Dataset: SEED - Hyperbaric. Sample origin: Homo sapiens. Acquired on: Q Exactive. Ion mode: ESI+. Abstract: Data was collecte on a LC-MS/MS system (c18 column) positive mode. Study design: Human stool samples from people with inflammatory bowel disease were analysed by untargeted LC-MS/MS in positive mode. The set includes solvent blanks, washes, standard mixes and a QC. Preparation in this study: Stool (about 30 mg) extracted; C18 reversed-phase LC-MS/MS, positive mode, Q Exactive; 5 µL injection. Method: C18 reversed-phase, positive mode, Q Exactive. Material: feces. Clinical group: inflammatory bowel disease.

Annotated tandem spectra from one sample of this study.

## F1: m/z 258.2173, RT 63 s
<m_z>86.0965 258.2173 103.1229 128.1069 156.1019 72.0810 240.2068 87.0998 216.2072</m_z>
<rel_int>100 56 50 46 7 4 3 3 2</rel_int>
Ion C13H28N3O2+, likely [M+H]+ of C13H27N3O2; structure open. Likely class: Carboxylic acids and derivatives.
Annotated peaks: 86.0965: C5H12N+ | 103.1229: C5H15N2+ | 128.1069: C7H14NO+ | 156.1019: C8H14NO2+ | 258.2173: C13H28N3O2+ precursor
Chance of each structure for C13H27N3O2 [M+H]+: CC(=O)NC(CC(C)C)C(=O)NCCCCCN (in silico) (0.10) | CCC(C)C(NC(C)=O)C(=O)NCCCCCN (in silico) (0.08) | not listed (0.82)

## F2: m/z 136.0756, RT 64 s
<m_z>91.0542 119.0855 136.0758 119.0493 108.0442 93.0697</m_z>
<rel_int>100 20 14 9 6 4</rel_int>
Composition C8H10NO+; not identified further. Likely class: Benzene and substituted derivatives. Possibly formed in the source.
Annotated peaks: 91.0542: C7H7+ (loss of CH3NO) | 108.0442: C6H6NO+ (loss of C2H4) | 119.0493: C8H7O+ (loss of NH3) | 136.0758: C8H10NO+ precursor

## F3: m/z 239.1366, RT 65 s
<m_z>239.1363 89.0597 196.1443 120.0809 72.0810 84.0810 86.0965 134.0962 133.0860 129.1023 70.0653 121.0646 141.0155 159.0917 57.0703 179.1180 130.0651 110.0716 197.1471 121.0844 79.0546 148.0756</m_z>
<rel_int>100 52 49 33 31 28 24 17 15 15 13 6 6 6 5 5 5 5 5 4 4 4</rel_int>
Ion C10H20N2NaO3+, likely [M+Na]+ of C10H20N2O3; structure open. Likely class: Carboxylic acids and derivatives. This ion alone may not settle the call.
Annotated peaks: 57.0703: C4H9+ | 70.0653: C4H8N+ | 72.0810: C4H10N+ | 79.0546: C6H7+ | 84.0810: C5H10N+ | 86.0965: C5H12N+ | 89.0597: C4H9O2+ | 120.0809: C8H10N+ | 121.0646: C8H9O+ | 129.1023: C6H13N2O+ | 130.0651: C9H8N+ | 133.0860: C6H13O3+ | 134.0962: C9H12N+ | 148.0756: C9H10NO+ (loss of CH10NNaO2) | 179.1180: C10H15N2O+ (loss of H5NaO2) | 239.1363: C10H20N2NaO3+ precursor

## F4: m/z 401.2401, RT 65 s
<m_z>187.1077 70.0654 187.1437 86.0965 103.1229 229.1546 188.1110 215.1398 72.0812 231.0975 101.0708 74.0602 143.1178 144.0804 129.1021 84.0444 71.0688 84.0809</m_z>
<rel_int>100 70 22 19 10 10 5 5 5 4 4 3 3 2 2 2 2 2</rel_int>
Ion C18H33N4O6+, likely [M+H]+ of C18H32N4O6; structure open. Likely class: Polypeptides.
Annotated peaks: 70.0654: C4H8N+ | 72.0812: C4H10N+ | 86.0965: C5H12N+ | 103.1229: C5H15N2+ | 187.1077: C8H15N2O3+ | 187.1437: C9H19N2O2+ | 215.1398: C10H19N2O3+ | 229.1546: C11H21N2O3+ | 231.0975: C9H15N2O5+
Chance of each structure for C18H32N4O6 [M+H]+: CCC(C)C(NC(=O)C(N)C(C)O)C(=O)N1CCCC1C(=O)NC(C)C(=O)O (in silico) (0.08) | CC(C)CC(NC(=O)C(N)C(C)O)C(=O)N1CCCC1C(=O)NC(C)C(=O)O (in silico) (0.06) | not listed (0.86)

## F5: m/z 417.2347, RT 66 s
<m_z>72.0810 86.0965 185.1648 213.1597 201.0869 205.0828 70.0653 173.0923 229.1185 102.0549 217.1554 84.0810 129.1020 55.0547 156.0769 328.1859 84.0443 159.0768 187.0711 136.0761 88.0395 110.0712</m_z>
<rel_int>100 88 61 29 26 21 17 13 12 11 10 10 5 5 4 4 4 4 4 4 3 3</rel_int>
Ion C18H33N4O7+, likely [M+H]+ of C18H32N4O7; structure open. Likely class: Polypeptides.
Annotated peaks: 55.0547: C4H7+ | 70.0653: C4H8N+ | 72.0810: C4H10N+ | 84.0443: C4H6NO+ | 84.0810: C5H10N+ | 86.0965: C5H12N+ | 102.0549: C4H8NO2+ | 129.1020: C6H13N2O+ | 156.0769: C6H10N3O2+ | 173.0923: C7H13N2O3+ | 185.1648: C10H21N2O+ | 201.0869: C8H13N2O4+ | 205.0828: C7H13N2O5+ | 213.1597: C11H21N2O2+ | 217.1554: C10H21N2O3+ | 229.1185: C10H17N2O4+ | 328.1859: C15H26N3O5+ (loss of C3H7NO2)

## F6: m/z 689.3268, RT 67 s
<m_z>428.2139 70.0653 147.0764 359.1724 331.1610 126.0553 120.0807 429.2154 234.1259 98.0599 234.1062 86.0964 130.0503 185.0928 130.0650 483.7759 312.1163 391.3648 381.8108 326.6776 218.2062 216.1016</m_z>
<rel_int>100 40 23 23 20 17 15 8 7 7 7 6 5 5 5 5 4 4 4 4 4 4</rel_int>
Ion C31H45N8O10+, likely [M+H]+ of C31H44N8O10; structure open.
Annotated peaks: 70.0653: C4H8N+ | 86.0964: C5H12N+ | 98.0599: C5H8NO+ | 120.0807: C8H10N+ | 126.0553: C6H8NO2+ | 130.0503: C5H8NO3+ | 130.0650: C9H8N+ | 147.0764: C5H11N2O3+ | 185.0928: C8H13N2O3+ | 216.1016: C13H14NO2+ | 428.2139: C18H30N5O7+

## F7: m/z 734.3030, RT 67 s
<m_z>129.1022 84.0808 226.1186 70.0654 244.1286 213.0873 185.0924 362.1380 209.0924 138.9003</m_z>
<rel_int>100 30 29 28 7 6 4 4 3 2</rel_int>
Composition C29H48N7O13S+; not identified further. Likely class: Polypeptides.
Annotated peaks: 70.0654: C4H8N+ | 84.0808: C5H10N+ | 129.1022: C6H13N2O+ | 185.0924: C8H13N2O3+ | 213.0873: C9H13N2O4+ | 226.1186: C10H16N3O3+ | 244.1286: C10H18N3O4+

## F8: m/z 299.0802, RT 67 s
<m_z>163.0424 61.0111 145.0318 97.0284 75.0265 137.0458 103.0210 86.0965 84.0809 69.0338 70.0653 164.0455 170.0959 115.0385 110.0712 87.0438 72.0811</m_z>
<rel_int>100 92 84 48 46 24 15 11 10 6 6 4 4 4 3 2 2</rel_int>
Putatively 5'-Methylthioinosine (C11H14N4O4S, [M+H]+): c1nc(=O)c2ncn(C3OC(CSC)C(O)C3O)c2[nH]1 Regioisomers cannot be ruled out by MS2. Compound class: Nucleosides, nucleotides, and analogues / 5-deoxyribonucleosides.
Annotated peaks: 61.0111: C2H5S+ | 69.0338: C4H5O+ | 75.0265: C3H7S+ | 87.0438: C4H7O2+ | 97.0284: C5H5O2+ | 103.0210: C4H7OS+ | 115.0385: C5H7O3+ | 137.0458: C5H5N4O+ (piece *n1cnc2c(=O)nc[nH]c21) | 145.0318: C6H9O2S+ | 163.0424: C6H11O3S+ (piece *C1OC(CSC)C(O)C1O)

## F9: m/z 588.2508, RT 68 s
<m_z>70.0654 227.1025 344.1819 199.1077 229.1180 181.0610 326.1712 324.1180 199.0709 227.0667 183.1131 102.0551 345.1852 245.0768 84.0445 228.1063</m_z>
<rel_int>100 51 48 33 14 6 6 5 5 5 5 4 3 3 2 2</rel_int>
Ion C24H38N5O12+, likely [M+H]+ of C24H37N5O12; structure open.
Annotated peaks: 70.0654: C4H8N+ | 102.0551: C4H8NO2+ | 181.0610: C8H9N2O3+ | 183.1131: C9H15N2O2+ | 199.0709: C8H11N2O4+ | 199.1077: C9H15N2O3+ | 227.0667: C9H11N2O5+ | 227.1025: C10H15N2O4+ | 229.1180: C10H17N2O4+ | 324.1180: C14H18N3O6+ | 326.1712: C15H24N3O5+ | 344.1819: C15H26N3O6+
Chance of each structure for C24H37N5O12 [M+H]+: CC(C)C(NC(=O)C(CCC(=O)O)NC(=O)C1CCCN1C(=O)C(CC(=O)O)NC(=O)C(N)CCC(=O)O)C(=O)O (in silico) (0.17) | not listed (0.83)

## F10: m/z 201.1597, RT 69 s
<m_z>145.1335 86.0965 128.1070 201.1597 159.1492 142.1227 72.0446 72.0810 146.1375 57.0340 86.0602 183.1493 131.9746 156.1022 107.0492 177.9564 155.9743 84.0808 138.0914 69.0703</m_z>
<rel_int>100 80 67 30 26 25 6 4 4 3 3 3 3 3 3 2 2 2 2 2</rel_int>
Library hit: CCC(=O)NCCCCCNC(C)=O; C10H20N2O2; [M+H]+.
Annotated peaks: 57.0340: C3H5O+ | 69.0703: C5H9+ | 72.0446: C3H6NO+ | 72.0810: C4H10N+ | 84.0808: C5H10N+ | 86.0602: C4H8NO+ | 86.0965: C5H12N+ | 128.1070: C7H14NO+ (loss of C3H7NO) | 138.0914: C8H12NO+ (loss of C2H9NO) | 142.1227: C8H16NO+ (piece *CCCCCNC(=O)CC) | 145.1335: C7H17N2O+ (piece *NCCCCCNC(C)=O) | 159.1492: C8H19N2O+ (loss of C2H2O) | 183.1493: C10H19N2O+ (loss of H2O) | 201.1597: C10H21N2O2+ precursor

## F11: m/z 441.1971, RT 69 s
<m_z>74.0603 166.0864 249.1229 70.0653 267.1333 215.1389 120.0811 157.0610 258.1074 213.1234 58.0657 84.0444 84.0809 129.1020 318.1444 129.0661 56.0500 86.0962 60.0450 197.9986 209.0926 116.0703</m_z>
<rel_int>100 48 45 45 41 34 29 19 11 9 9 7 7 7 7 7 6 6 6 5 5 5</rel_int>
Ion C19H29N4O8+, likely [M+H]+ of C19H28N4O8; structure open. Likely class: Polypeptides.
Annotated peaks: 56.0500: C3H6N+ | 58.0657: C3H8N+ | 60.0450: C2H6NO+ | 70.0653: C4H8N+ | 74.0603: C3H8NO+ | 84.0444: C4H6NO+ | 84.0809: C5H10N+ | 86.0962: C5H12N+ | 116.0703: C5H10NO2+ | 120.0811: C8H10N+ | 129.0661: C5H9N2O2+ | 129.1020: C6H13N2O+ | 157.0610: C6H9N2O3+ | 166.0864: C9H12NO2+ | 209.0926: C10H13N2O3+ | 213.1234: C10H17N2O3+ | 215.1389: C10H19N2O3+ | 249.1229: C13H17N2O3+ | 267.1333: C13H19N2O4+ | 318.1444: C16H20N3O4+
Chance of each structure for C19H28N4O8 [M+H]+: CC(O)C(NC(=O)C(CO)NC(=O)C(N)CO)C(=O)NC(Cc1ccccc1)C(=O)O (in silico) (0.17) | not listed (0.83)

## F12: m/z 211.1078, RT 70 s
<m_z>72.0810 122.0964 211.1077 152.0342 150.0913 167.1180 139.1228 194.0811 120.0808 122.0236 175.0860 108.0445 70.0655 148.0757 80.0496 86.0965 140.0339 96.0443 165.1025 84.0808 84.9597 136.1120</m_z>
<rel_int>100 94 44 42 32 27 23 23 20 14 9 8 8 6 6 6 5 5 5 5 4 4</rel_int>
Ion C10H15N2O3+, likely [M+H]+ of C10H14N2O3; structure open.
Annotated peaks: 70.0655: C4H8N+ | 72.0810: C4H10N+ | 80.0496: C5H6N+ | 84.0808: C5H10N+ | 86.0965: C5H12N+ | 96.0443: C5H6NO+ | 108.0445: C6H6NO+ | 120.0808: C8H10N+ (loss of C2H5NO3) | 122.0236: C6H4NO2+ (loss of C4H11NO) | 122.0964: C8H12N+ (loss of C2H3NO3) | 136.1120: C9H14N+ (loss of CHNO3) | 139.1228: C8H15N2+ (loss of C2O3) | 140.0339: C6H6NO3+ (loss of C4H9N) | 148.0757: C9H10NO+ (loss of CH5NO2) | 150.0913: C9H12NO+ (loss of CH3NO2) | 152.0342: C7H6NO3+ (loss of C3H9N) | 165.1025: C9H13N2O+ (loss of CH2O2) | 167.1180: C9H15N2O+ (loss of CO2) | 175.0860: C10H11N2O+ (loss of 2 H2O) | 194.0811: C10H12NO3+ (loss of NH3) | 211.1077: C10H15N2O3+ precursor
Chance of each structure for C10H14N2O3 [M+H]+: NCCCCn1c(C=O)ccc1C(=O)O (in silico) (0.12) | not listed (0.88)

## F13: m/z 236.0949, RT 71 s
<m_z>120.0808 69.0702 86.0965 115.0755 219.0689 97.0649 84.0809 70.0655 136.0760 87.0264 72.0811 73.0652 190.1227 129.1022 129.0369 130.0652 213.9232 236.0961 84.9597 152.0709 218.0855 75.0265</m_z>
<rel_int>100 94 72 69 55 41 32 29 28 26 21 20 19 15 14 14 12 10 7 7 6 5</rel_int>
Ion C9H18NO4S+, likely [M+H]+ of C9H17NO4S; structure open. Likely class: Carboxylic acids and derivatives.
Annotated peaks: 69.0702: C5H9+ | 70.0655: C4H8N+ | 72.0811: C4H10N+ | 73.0652: C4H9O+ | 75.0265: C3H7S+ | 84.0809: C5H10N+ | 86.0965: C5H12N+ | 87.0264: C4H7S+ | 97.0649: C6H9O+ | 115.0755: C6H11O2+ | 120.0808: C8H10N+ | 129.0369: C6H9OS+ | 130.0652: C9H8N+ | 136.0760: C8H10NO+ | 152.0709: C8H10NO2+ (loss of CH8O2S) | 218.0855: C9H16NO3S+ (loss of H2O) | 219.0689: C9H15O4S+ (loss of NH3) | 236.0961: C9H18NO4S+ precursor
Chance of each structure for C9H17NO4S [M+H]+: 6-(2-amino-2-carboxyethyl)sulfanylhexanoic acid, NC(CSCCCCCC(=O)O)C(=O)O (0.41) | CCCC(CC(=O)O)SCC(N)C(=O)O (in silico) (0.03) | not listed (0.56)

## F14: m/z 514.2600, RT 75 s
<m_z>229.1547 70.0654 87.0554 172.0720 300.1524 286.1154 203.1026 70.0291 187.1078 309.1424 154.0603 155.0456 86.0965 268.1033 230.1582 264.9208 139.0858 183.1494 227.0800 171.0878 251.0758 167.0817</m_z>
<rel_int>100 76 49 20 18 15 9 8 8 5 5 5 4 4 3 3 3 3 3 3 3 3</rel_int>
Ion C21H36N7O8+, likely [M+H]+ of C21H35N7O8; structure open.
Annotated peaks: 70.0291: C3H4NO+ | 70.0654: C4H8N+ | 86.0965: C5H12N+ | 87.0554: C3H7N2O+ | 154.0603: C6H8N3O2+ | 155.0456: C6H7N2O3+ | 172.0720: C6H10N3O3+ | 187.1078: C8H15N2O3+ | 203.1026: C8H15N2O4+ | 229.1547: C11H21N2O3+ | 286.1154: C10H16N5O5+ | 300.1524: C8H22N5O7+

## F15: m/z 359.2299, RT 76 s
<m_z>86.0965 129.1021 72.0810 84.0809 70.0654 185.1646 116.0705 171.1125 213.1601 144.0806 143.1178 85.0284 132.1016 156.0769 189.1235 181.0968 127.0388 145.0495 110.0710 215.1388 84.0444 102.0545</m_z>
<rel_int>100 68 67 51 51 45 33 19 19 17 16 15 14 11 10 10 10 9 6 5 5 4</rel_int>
Ion C16H31N4O5+, likely [M+H]+ of C16H30N4O5; structure open. Likely class: Polypeptides.
Annotated peaks: 70.0654: C4H8N+ | 72.0810: C4H10N+ | 84.0444: C4H6NO+ | 84.0809: C5H10N+ | 85.0284: C4H5O2+ | 86.0965: C5H12N+ | 110.0710: C5H8N3+ | 116.0705: C5H10NO2+ | 127.0388: C6H7O3+ | 129.1021: C6H13N2O+ | 132.1016: C6H14NO2+ | 143.1178: C7H15N2O+ | 144.0806: C10H10N+ | 145.0495: C6H9O4+ | 156.0769: C6H10N3O2+ | 171.1125: C8H15N2O2+ | 181.0968: C9H13N2O2+ | 185.1646: C10H21N2O+ | 189.1235: C8H17N2O3+ | 213.1601: C11H21N2O2+ | 215.1388: C10H19N2O3+

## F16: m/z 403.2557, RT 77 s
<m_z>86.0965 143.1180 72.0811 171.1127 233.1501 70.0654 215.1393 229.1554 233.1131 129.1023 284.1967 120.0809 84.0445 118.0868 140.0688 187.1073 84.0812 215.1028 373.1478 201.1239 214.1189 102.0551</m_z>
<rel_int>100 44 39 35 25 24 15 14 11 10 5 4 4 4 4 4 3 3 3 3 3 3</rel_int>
Ion C18H35N4O6+, likely [M+H]+ of C18H34N4O6; structure open.
Annotated peaks: 70.0654: C4H8N+ | 72.0811: C4H10N+ | 86.0965: C5H12N+ | 120.0809: C8H10N+ | 129.1023: C6H13N2O+ | 143.1180: C7H15N2O+ | 171.1127: C8H15N2O2+ | 215.1393: C10H19N2O3+ | 229.1554: C11H21N2O3+ | 233.1131: C9H17N2O5+ | 233.1501: C10H21N2O4+ | 284.1967: C14H26N3O3+

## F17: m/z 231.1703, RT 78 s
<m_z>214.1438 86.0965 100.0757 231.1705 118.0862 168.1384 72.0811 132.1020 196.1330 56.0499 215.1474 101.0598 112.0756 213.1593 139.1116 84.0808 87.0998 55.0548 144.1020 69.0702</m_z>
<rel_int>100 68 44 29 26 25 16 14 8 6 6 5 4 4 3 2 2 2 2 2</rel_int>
Ion C11H23N2O3+, likely [M+H]+ of C11H22N2O3; structure open. Likely class: Carboxylic acids and derivatives.
Annotated peaks: 56.0499: C3H6N+ | 72.0811: C4H10N+ | 86.0965: C5H12N+ | 100.0757: C5H10NO+ | 101.0598: C5H9O2+ | 112.0756: C6H10NO+ | 118.0862: C5H12NO2+ | 132.1020: C6H14NO2+ (loss of C5H9NO) | 168.1384: C10H18NO+ (loss of CH5NO2) | 196.1330: C11H18NO2+ (loss of H2O + NH3) | 214.1438: C11H20NO3+ (loss of NH3) | 231.1705: C11H23N2O3+ precursor
Chance of each structure for C11H22N2O3 [M+H]+: 2-(5-aminopentanoylamino)-4-methylpentanoic acid, CC(C)CC(NC(=O)CCCCN)C(=O)O (0.36) | not listed (0.64)

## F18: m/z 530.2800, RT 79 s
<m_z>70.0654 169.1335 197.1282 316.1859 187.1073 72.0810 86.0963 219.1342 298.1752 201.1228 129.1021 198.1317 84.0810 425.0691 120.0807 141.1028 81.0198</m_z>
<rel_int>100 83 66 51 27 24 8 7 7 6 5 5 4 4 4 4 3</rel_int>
Ion C23H40N5O9+, likely [M+H]+ of C23H39N5O9; structure open. Likely class: Polypeptides.
Annotated peaks: 70.0654: C4H8N+ | 72.0810: C4H10N+ | 84.0810: C5H10N+ | 86.0963: C5H12N+ | 129.1021: C6H13N2O+ | 169.1335: C9H17N2O+ | 187.1073: C8H15N2O3+ | 197.1282: C10H17N2O2+ | 201.1228: C9H17N2O3+ | 219.1342: C9H19N2O4+ | 298.1752: C14H24N3O4+ | 316.1859: C14H26N3O5+
Chance of each structure for C23H39N5O9 [M+H]+: CC(C)C(NC(=O)C1CCCN1C(=O)C(NC(=O)C(N)CC(=O)O)C(C)C)C(=O)NC(C(=O)O)C(C)O (in silico) (0.14) | not listed (0.86)

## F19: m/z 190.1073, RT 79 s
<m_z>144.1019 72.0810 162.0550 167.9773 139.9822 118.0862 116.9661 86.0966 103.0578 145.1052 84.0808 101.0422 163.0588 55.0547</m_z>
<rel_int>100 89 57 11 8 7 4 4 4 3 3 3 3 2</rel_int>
Composition C8H16NO4+; not identified further.
Annotated peaks: 72.0810: C4H10N+ | 118.0862: C5H12NO2+ (loss of C3H4O2) | 144.1019: C7H14NO2+ (loss of CH2O2)

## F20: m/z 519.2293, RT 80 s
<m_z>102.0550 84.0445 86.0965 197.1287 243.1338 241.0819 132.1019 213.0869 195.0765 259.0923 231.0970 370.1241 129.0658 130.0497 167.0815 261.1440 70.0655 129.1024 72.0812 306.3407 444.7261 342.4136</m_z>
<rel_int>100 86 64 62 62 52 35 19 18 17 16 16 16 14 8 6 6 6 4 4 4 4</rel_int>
Ion C21H35N4O11+, likely [M+H]+ of C21H34N4O11; structure open.
Annotated peaks: 70.0655: C4H8N+ | 72.0812: C4H10N+ | 84.0445: C4H6NO+ | 86.0965: C5H12N+ | 102.0550: C4H8NO2+ | 129.0658: C5H9N2O2+ | 129.1024: C6H13N2O+ | 130.0497: C5H8NO3+ | 132.1019: C6H14NO2+ | 167.0815: C8H11N2O2+ | 195.0765: C9H11N2O3+ | 197.1287: C10H17N2O2+ | 213.0869: C9H13N2O4+ | 231.0970: C9H15N2O5+ | 241.0819: C10H13N2O5+ | 243.1338: C11H19N2O4+ | 259.0923: C10H15N2O6+ | 261.1440: C11H21N2O5+ | 370.1241: C15H20N3O8+
Chance of each structure for C21H34N4O11 [M+H]+: CC(C)CC(NC(=O)C(CCC(=O)O)NC(=O)C(CCC(=O)O)NC(=O)C(N)CCC(=O)O)C(=O)O (in silico) (0.09) | CCC(C)C(NC(=O)C(CCC(=O)O)NC(=O)C(CCC(=O)O)NC(=O)C(N)CCC(=O)O)C(=O)O (in silico) (0.06) | not listed (0.85)

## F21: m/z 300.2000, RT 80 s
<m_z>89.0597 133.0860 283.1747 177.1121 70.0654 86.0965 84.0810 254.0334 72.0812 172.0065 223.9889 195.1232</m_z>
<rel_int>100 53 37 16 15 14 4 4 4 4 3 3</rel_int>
[M+NH4]+ of C12H26O7: Hexaethylene glycol, OCCOCCOCCOCCOCCOCCO, or an isomer much like it.
Annotated peaks: 89.0597: C4H9O2+ | 133.0860: C6H13O3+ | 283.1747: C12H27O7+ (loss of NH3)
Chance of each structure for C12H26O7 [M+NH4]+: Hexaethylene glycol, OCCOCCOCCOCCOCCOCCO (0.46) | not listed (0.54)

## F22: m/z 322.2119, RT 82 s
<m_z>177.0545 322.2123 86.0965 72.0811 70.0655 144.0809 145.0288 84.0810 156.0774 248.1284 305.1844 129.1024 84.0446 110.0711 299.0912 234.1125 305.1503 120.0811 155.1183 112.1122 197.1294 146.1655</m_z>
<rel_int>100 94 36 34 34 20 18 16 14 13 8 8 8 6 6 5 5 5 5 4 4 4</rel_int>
Ion C17H28N3O3+, likely [M+H]+ of C17H27N3O3; structure open.
Annotated peaks: 70.0655: C4H8N+ | 72.0811: C4H10N+ | 84.0446: C4H6NO+ | 84.0810: C5H10N+ | 86.0965: C5H12N+ | 110.0711: C5H8N3+ | 112.1122: C7H14N+ | 120.0811: C8H10N+ | 129.1024: C6H13N2O+ | 144.0809: C10H10N+ | 145.0288: C9H5O2+ | 155.1183: C8H15N2O+ | 156.0774: C6H10N3O2+ | 177.0545: C10H9O3+ | 234.1125: C13H16NO3+ (loss of C4H12N2) | 248.1284: C14H18NO3+ (loss of C3H10N2) | 322.2123: C17H28N3O3+ precursor
Chance of each structure for C17H27N3O3 [M+H]+: COc1cc(C=CC(=O)NCCCCNCCCN)ccc1O (0.30) | COc1cc(C=CC(=O)NCCCNCCCCN)ccc1O (in silico) (0.08) | not listed (0.62)

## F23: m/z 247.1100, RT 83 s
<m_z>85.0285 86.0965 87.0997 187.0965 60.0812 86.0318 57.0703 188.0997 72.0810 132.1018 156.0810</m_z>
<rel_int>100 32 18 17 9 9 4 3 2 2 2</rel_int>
Ion C10H19N2O3S+, likely [M+H]+ of C10H18N2O3S; structure open. Likely class: Carboxylic acids and derivatives.
Annotated peaks: 60.0812: C3H10N+ | 85.0285: C4H5O2+ | 86.0965: C5H12N+
Chance of each structure for C10H18N2O3S [M+H]+: 3-methyl-2-(1,3-thiazolidine-4-carbonylamino)pentanoic acid, CCC(C)C(NC(=O)C1CSCN1)C(=O)O (0.17) | 4-methyl-2-(1,3-thiazolidine-4-carbonylamino)pentanoic acid, CC(C)CC(NC(=O)C1CSCN1)C(=O)O (0.03) | not listed (0.80)

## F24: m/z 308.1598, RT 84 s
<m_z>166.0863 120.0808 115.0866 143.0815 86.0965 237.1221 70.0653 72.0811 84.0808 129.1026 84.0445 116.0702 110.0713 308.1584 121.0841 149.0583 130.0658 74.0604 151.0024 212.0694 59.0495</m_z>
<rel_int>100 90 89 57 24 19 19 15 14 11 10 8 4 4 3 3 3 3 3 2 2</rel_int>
Ion C15H22N3O4+, likely [M+H]+ of C15H21N3O4; structure open.
Annotated peaks: 70.0653: C4H8N+ | 72.0811: C4H10N+ | 84.0445: C4H6NO+ | 84.0808: C5H10N+ | 86.0965: C5H12N+ | 110.0713: C5H8N3+ | 115.0866: C5H11N2O+ | 116.0702: C5H10NO2+ | 120.0808: C8H10N+ | 129.1026: C6H13N2O+ | 143.0815: C6H11N2O2+ | 166.0863: C9H12NO2+ | 308.1584: C15H22N3O4+ precursor

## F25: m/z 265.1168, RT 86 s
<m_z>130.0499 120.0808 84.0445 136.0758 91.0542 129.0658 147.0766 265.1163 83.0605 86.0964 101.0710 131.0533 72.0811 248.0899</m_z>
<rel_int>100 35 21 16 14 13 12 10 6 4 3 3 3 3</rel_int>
Composition C13H17N2O4+; not identified further. Likely class: Carboxylic acids and derivatives.
Annotated peaks: 83.0605: C4H7N2+ | 84.0445: C4H6NO+ | 86.0964: C5H12N+ | 91.0542: C7H7+ | 120.0808: C8H10N+ | 129.0658: C5H9N2O2+ | 130.0499: C5H8NO3+ | 136.0758: C8H10NO+ | 147.0766: C5H11N2O3+ | 265.1163: C13H17N2O4+ precursor
